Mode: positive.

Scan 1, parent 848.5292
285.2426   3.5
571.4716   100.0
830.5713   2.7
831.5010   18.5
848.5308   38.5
[M+NH4]+ of PI 34:4, C43H75O13P (rule-based lipid annotation). Eluted at 278 s.
Peak assignments: 571.4716 C37H63O4+; 831.5010 C43H76O13P+ (loss of NH3); 848.5308 C43H79NO13P+ (precursor)

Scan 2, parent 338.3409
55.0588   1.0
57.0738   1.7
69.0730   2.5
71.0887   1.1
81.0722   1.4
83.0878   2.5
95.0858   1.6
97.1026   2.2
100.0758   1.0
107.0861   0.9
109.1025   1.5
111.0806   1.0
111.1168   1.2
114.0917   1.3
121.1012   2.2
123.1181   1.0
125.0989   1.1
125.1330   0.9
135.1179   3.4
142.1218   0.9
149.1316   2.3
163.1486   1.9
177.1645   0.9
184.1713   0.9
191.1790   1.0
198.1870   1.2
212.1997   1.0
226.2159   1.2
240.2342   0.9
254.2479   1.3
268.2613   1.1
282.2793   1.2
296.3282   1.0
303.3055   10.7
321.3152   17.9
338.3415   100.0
Ion formula C22H44NO+; adduct and structure open. (p = 1.00). Eluted at 281 s.
Peak assignments: 95.0858 C7H11+; 100.0758 C5H10NO+; 107.0861 C8H11+; 111.0806 C7H11O+; 111.1168 C8H15+; 114.0917 C6H12NO+; 121.1012 C9H13+; 125.1330 C9H17+; 135.1179 C10H15+; 142.1218 C8H16NO+ (loss of C14H28); 149.1316 C11H17+ (loss of C11H27NO); 163.1486 C12H19+ (loss of C10H25NO); 177.1645 C13H21+ (loss of C9H23NO); 212.1997 C13H26NO+ (loss of C9H18); 226.2159 C14H28NO+ (loss of C8H16); 254.2479 C16H32NO+ (loss of C6H12); 268.2613 C17H34NO+ (loss of C5H10); 282.2793 C18H36NO+ (loss of C4H8); 303.3055 C22H39+ (loss of H2O + NH3); 321.3152 C22H41O+ (loss of NH3); 338.3415 C22H44NO+ (precursor)

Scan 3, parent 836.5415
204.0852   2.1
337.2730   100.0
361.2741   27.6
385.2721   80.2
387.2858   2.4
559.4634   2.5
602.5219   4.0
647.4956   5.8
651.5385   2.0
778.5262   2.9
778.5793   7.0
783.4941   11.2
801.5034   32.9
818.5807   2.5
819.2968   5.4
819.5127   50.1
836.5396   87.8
Likely formula C46H75O10P ([M+NH4]+, ion C46H79NO10P+). Likely class: Glycerophospholipids. (p = 0.98). Eluted at 286 s.
Peak assignments: 337.2730 C21H37O3+; 361.2741 C23H37O3+; 783.4941 C46H72O8P+ (loss of 2 H2O + NH3); 801.5034 C46H74O9P+ (loss of H2O + NH3); 819.5127 C46H76O10P+ (loss of NH3); 836.5396 C46H79NO10P+ (precursor)

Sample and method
Sample origin: Homo sapiens
Strain: GSC 8-11
Material: cultured cells
Genotype: ACADM knockdown (shACADM6)
Dataset: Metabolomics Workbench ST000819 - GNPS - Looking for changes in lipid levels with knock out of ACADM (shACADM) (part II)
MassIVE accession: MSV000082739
